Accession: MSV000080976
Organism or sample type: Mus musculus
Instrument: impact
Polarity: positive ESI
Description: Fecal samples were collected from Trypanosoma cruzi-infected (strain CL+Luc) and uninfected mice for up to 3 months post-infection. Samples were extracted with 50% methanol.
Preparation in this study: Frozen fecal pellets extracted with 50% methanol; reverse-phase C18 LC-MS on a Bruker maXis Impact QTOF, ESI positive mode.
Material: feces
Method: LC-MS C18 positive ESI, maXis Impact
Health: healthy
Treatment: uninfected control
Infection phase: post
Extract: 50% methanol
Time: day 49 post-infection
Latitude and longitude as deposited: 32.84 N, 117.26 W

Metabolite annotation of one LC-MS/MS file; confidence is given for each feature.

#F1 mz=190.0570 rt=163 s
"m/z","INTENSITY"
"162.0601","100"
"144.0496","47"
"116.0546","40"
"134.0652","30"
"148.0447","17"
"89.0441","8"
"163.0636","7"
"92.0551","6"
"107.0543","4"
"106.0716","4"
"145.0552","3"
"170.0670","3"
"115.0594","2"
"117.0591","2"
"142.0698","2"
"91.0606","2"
C7H12NO3S+; most likely C7H11NO3S as [M+H]+. No structure assigned. Class: Carboxylic acids and derivatives. (p = 0.91).
Chance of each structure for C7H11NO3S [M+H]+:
- CC(NC1CCSC1=O)C(=O)O (0.13)
- something else (0.87)
Peak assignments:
- m/z 107.0543 C4H11OS+
- m/z 116.0546 C5H10NS+
- m/z 134.0652 C5H12NOS+
- m/z 144.0496 C6H10NOS+
- m/z 148.0447 C5H10NO2S+
- m/z 162.0601 C6H12NO2S+

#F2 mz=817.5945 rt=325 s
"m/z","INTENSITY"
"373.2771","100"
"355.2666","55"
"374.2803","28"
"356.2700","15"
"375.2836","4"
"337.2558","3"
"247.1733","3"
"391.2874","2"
The ion is C48H81O10+. (p = 1.00).
Chance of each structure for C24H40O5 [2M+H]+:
- cholic acid, CC(CCC(=O)O)C1CCC2C3C(O)CC4CC(O)CCC4(C)C3CC(O)C12C (0.30)
- something else (0.70)
Peak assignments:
- m/z 355.2666 C24H35O2+
- m/z 373.2771 C24H37O3+

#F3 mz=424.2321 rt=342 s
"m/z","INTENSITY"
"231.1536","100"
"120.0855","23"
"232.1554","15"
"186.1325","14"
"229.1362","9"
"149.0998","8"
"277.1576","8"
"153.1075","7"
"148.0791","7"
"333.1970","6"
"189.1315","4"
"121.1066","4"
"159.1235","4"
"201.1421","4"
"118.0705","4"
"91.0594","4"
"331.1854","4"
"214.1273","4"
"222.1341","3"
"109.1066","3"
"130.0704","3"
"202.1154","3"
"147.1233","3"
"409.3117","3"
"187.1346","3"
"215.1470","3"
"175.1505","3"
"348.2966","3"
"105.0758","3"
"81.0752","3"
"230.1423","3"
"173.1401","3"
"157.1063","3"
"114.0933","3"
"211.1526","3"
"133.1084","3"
Ion C19H31FN7OS+; neutral C19H30FN7OS, RDBE 8; structure open.
Peak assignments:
- m/z 120.0855 C5H14NS+
- m/z 148.0791 C6H14NOS+
- m/z 149.0998 C7H17OS+
- m/z 153.1075 C10H14F+
- m/z 186.1325 C10H20NS+
- m/z 189.1315 C10H21OS+
- m/z 277.1576 C13H18FN6+

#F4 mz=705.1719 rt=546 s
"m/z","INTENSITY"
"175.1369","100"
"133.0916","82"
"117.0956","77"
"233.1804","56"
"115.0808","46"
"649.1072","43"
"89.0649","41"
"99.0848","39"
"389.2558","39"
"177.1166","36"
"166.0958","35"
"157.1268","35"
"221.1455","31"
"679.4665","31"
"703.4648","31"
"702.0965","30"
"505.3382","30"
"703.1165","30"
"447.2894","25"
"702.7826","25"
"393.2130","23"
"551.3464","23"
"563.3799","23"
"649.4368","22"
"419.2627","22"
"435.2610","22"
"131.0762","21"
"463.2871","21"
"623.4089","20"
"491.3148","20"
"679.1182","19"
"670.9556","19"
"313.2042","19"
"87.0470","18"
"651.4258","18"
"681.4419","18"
Formula C27H30F2N4O16 ([M+H]+), rings plus double bonds: 14. No structure assigned.
Peak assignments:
- m/z 177.1166 C6H14FN4O+
- m/z 649.1072 C23H23F2N4O16+
